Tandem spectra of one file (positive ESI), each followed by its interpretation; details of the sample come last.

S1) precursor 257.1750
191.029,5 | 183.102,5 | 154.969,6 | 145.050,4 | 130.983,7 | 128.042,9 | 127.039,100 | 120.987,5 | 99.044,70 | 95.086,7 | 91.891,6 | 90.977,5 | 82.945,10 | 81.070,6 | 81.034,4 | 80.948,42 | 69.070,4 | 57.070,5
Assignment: Likely formula C14H24O4 ([M+H]+, ion C14H25O4+). Retention time: 337 s.

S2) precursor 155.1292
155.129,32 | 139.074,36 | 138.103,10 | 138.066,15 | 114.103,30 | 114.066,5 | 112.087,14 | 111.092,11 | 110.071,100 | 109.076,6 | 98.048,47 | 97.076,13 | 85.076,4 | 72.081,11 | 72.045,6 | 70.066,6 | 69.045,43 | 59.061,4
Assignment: Fragment formulas: 114.103 C5H12N3+, 110.071 C5H8N3+, 69.045 C3H5N2+. The ion is C7H15N4+. Retention time: 433 s.

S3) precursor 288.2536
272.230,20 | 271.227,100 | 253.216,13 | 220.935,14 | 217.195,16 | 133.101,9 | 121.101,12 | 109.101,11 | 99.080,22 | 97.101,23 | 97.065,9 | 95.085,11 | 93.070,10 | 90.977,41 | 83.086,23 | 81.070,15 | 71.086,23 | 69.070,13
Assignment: Likely formula C16H30O3 ([M+NH4]+, ion C16H34NO3+). Class: Fatty Acyls. Retention time: 318 s.
Possible structures for C16H30O3 [M+NH4]+ (probability): 11-Oxohexadecanoic acid, CCCCCC(=O)CCCCCCCCCC(=O)O 0.28; 8-Oxohexadecanoic acid, CCCCCCCCC(=O)CCCCCCC(=O)O 0.05; 9-Oxohexadecanoic acid, CCCCCCCC(=O)CCCCCCCC(=O)O 0.05; none of these 0.62

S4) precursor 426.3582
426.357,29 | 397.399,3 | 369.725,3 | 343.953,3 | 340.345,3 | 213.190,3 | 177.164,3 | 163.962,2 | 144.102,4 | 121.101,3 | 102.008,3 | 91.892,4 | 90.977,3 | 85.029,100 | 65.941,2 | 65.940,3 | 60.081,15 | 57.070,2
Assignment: Main product ions: 85.029 C4H5O2+, 60.081 C3H10N+. The ion is C25H48NO4+. Class: Fatty Acyls. Retention time: 324 s.

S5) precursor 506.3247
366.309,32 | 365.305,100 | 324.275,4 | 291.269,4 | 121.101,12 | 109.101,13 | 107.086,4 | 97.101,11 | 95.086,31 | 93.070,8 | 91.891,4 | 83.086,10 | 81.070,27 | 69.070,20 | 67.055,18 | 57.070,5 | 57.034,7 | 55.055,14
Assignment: Lipid: LPE 20:2 (C25H48NO7P, [M+H]+). Retention time: 314 s.

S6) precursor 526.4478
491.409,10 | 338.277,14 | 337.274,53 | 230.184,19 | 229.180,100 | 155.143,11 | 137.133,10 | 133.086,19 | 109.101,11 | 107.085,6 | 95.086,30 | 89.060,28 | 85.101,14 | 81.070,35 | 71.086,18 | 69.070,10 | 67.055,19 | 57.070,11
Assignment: [M+NH4]+ of DG 10:0_18:2, C31H56O5 (rule-based lipid annotation). Retention time: 463 s.

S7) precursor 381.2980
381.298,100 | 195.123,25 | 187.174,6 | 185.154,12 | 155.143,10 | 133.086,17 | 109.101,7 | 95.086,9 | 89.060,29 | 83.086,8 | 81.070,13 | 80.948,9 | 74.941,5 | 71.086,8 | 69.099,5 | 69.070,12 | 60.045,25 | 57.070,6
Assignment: Likely formula C21H42O4 ([M+Na]+, ion C21H42NaO4+). This ion alone may not settle the call. Retention time: 417 s.

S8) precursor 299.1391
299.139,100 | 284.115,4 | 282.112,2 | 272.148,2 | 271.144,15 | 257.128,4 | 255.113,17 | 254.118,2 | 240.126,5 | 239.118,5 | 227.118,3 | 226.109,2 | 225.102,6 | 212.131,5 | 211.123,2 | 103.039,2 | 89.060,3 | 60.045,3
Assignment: Best ion formula, uncertain: C17H19N2O3+. Retention time: 433 s.

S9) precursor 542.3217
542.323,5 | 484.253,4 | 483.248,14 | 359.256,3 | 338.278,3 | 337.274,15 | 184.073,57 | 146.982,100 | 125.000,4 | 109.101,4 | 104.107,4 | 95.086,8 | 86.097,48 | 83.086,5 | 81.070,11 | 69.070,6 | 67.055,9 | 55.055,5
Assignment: Likely formula C26H50NO7P ([M+Na]+, ion C26H50NNaO7P+). Class: Glycerophospholipids. Retention time: 290 s.

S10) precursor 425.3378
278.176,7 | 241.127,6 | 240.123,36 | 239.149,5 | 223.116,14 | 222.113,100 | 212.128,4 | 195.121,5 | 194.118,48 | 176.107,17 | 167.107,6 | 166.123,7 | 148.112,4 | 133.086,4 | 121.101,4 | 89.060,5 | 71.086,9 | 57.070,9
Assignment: Likely formula C24H41NO4 ([M+NH4]+, ion C24H45N2O4+). Retention time: 406 s.

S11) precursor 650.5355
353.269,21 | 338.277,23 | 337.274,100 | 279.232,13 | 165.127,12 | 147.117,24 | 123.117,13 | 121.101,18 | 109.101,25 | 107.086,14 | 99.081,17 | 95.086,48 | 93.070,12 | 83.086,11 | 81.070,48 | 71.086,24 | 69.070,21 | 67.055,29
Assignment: Assigned ions: 337.274 C21H37O3+, 81.070 C6H9+. The ion is C39H72NO6+. Class: Glycerolipids. Retention time: 466 s.

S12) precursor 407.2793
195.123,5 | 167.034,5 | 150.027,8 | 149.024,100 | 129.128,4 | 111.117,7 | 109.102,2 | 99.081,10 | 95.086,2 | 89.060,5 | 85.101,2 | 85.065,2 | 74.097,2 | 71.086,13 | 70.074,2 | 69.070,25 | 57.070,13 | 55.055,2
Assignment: Likely formula C24H38O5 ([M+H]+, ion C24H39O5+). Class: Benzene and substituted derivatives. Retention time: 370 s.

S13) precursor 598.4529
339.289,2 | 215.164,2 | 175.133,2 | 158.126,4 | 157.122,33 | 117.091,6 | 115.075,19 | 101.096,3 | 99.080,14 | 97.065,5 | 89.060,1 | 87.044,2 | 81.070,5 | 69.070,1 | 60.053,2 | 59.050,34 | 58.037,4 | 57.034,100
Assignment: Peaks explained: 59.050 C3H7O+, 57.034 C3H5O+. Likely formula C30H60O10 ([M+NH4]+, ion C30H64NO10+). Class: Organooxygen compounds. Retention time: 310 s.
Possible structures for C30H60O10 [M+NH4]+ (probability): C=CCOCC(C)OCC(C)OCC(C)OCC(C)OCC(C)OCC(C)OCC(C)OCC(C)OCC(C)O (in silico) 0.18; C=CCOC(C)COC(C)COC(C)COC(C)COC(C)COC(C)COC(C)COC(C)COC(C)CO (in silico) 0.05; none of these 0.77

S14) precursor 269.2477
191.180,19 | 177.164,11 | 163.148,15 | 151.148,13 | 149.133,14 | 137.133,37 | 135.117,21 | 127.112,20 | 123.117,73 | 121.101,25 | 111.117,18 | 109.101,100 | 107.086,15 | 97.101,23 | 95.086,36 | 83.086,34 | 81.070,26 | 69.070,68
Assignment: Fragment formulas: 123.117 C9H15+, 109.101 C8H13+, 69.070 C5H9+. The ion is C17H33O2+. Retention time: 330 s.

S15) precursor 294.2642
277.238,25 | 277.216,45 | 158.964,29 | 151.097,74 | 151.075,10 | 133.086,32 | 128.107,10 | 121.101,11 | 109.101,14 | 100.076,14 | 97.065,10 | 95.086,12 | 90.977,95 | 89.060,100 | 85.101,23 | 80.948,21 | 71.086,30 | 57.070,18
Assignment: Likely formula C15H32O4 ([M+NH4]+, ion C15H36NO4+). Class: Organooxygen compounds. Retention time: 293 s.
Possible structures for C15H32O4 [M+NH4]+ (probability): 2-[2-(2-nonoxyethoxy)ethoxy]ethanol, CCCCCCCCCOCCOCCOCCO 0.49; 2-[2-[2-(7-methyloctoxy)ethoxy]ethoxy]ethanol, CC(C)CCCCCCOCCOCCOCCO 0.04; 2-[2-[2-(6-methyloctoxy)ethoxy]ethoxy]ethanol, CCC(C)CCCCCOCCOCCOCCO 0.04; none of these 0.43

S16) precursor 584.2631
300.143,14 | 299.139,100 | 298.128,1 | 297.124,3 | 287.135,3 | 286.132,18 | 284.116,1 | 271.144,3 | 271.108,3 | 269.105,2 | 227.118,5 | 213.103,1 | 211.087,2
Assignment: Not annotated. Retention time: 433 s.

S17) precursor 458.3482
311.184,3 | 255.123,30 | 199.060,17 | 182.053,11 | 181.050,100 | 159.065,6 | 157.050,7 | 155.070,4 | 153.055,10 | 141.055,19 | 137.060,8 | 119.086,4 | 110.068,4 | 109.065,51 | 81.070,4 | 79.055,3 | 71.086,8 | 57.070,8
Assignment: Assigned ions: 199.060 C9H11O5+, 181.050 C9H9O4+, 153.055 C8H9O3+, 141.055 C7H9O3+, 137.060 C8H9O2+, 109.065 C7H9O+. The ion is C25H48NO6+. Retention time: 429 s.

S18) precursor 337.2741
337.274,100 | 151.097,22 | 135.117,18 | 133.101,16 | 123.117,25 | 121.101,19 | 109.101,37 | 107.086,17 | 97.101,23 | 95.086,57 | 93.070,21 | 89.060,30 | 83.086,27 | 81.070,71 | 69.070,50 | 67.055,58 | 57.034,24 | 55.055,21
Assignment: Main product ions: 109.101 C8H13+, 95.086 C7H11+, 83.086 C6H11+, 81.070 C6H9+, 69.070 C5H9+, 67.055 C5H7+. The ion is C21H37O3+. Retention time: 361 s.

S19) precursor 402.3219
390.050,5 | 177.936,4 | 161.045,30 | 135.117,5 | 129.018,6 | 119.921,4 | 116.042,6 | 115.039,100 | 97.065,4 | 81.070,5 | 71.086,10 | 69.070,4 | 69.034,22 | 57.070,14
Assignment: Assigned ions: 161.045 C6H9O5+, 115.039 C5H7O3+. The ion is C22H44NO5+. Retention time: 419 s.

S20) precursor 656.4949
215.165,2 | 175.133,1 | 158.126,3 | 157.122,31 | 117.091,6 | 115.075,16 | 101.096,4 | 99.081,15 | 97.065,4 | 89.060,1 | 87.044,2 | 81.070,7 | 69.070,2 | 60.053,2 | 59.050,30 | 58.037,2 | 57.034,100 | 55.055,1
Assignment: Fragment formulas: 157.122 C9H17O2+, 115.075 C6H11O2+, 59.050 C3H7O+, 57.034 C3H5O+. Likely formula C33H66O11 ([M+NH4]+, ion C33H70NO11+). Class: Organooxygen compounds. Retention time: 326 s.
Possible structures for C33H66O11 [M+NH4]+ (probability): C=CCOCC(C)OCC(C)OCC(C)OCC(C)OCC(C)OCC(C)OCC(C)OCC(C)OCC(C)OCC(C)O (in silico) 0.10; C=CCOC(C)COC(C)COC(C)COC(C)COC(C)COC(C)COC(C)COC(C)COC(C)COC(C)CO (in silico) 0.08; CCC(C)(C)C(=O)OCC(C)OCC(C)OCC(C)OCC(C)OCC(C)OCC(C)OCC(C)OCC(C)OCC(C)O 0.03; C=CCOCCCOCCCOCCCOCCCOCCCOCCCOCCCOCCCOCCCOCC(C)O 0.03; none of these 0.76

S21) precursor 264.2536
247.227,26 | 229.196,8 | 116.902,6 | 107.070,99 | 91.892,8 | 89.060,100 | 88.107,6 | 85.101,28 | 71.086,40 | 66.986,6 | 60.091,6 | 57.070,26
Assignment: Likely formula C14H30O3 ([M+NH4]+, ion C14H34NO3+). Retention time: 315 s.
Possible structures for C14H30O3 [M+NH4]+ (probability): 2-(2-decoxyethoxy)ethanol, CCCCCCCCCCOCCOCCO 0.24; 2-[2-(8-methylnonoxy)ethoxy]ethanol, CC(C)CCCCCCCOCCOCCO 0.08; 2-[2-(7-methylnonoxy)ethoxy]ethanol, CCC(C)CCCCCCOCCOCCO 0.04; none of these 0.64

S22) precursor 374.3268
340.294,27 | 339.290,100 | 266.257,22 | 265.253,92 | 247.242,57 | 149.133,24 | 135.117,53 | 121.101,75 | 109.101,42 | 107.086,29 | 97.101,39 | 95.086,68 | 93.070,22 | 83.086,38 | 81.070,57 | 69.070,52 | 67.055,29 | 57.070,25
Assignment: The ion is C21H44NO4+. Class: Glycerolipids. Retention time: 387 s.

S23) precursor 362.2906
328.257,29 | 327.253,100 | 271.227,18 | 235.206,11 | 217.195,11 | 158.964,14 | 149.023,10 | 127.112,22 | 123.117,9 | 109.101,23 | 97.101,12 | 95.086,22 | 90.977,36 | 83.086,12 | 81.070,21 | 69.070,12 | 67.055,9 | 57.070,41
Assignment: Likely formula C19H36O5 ([M+NH4]+, ion C19H40NO5+). Retention time: 299 s.

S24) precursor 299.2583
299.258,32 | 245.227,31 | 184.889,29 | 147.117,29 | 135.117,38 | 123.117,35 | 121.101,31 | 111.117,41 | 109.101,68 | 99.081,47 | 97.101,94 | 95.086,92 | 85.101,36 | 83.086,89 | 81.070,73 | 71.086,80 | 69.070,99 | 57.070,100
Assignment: The ion is C18H35O3+. Retention time: 350 s.

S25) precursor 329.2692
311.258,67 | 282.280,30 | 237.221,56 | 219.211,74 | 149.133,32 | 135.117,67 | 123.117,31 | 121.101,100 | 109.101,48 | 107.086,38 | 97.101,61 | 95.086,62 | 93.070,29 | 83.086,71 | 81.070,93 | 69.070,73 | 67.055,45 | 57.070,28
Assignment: Lipid MG 16:1 (C19H36O4, [M+H]+); chains and positions are not fixed. Retention time: 351 s.

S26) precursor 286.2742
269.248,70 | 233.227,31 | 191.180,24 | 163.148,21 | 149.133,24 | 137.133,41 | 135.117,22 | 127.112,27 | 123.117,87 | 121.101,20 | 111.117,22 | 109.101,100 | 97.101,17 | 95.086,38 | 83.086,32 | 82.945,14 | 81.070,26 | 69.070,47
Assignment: Peaks explained: 269.248 C17H33O2+, 123.117 C9H15+, 109.101 C8H13+. Likely formula C17H32O2 ([M+NH4]+, ion C17H36NO2+). Retention time: 331 s.

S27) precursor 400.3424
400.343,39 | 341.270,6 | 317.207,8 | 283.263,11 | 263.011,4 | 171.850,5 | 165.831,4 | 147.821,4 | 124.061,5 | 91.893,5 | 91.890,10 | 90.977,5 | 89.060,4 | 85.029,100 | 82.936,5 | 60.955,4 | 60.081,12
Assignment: Fragments are those of a acylcarnitine. Mass fits CAR 16:0, C23H45NO4, as [M+H]+. Retention time: 318 s.

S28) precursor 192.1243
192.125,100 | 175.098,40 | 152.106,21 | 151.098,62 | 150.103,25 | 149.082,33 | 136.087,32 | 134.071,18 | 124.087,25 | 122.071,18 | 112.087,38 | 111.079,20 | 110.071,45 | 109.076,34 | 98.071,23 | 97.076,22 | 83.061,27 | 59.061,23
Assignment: The ion is C9H14N5+. Retention time: 449 s.

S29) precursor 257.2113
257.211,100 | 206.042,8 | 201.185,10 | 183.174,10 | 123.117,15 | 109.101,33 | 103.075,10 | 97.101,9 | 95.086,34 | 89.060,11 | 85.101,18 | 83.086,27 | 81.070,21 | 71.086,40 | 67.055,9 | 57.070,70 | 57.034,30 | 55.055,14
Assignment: The ion is C15H29O3+. Class: Glycerolipids. Retention time: 305 s.

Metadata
Source: Homo sapiens
Mass spectrometer: Q Exactive
Material: human milk
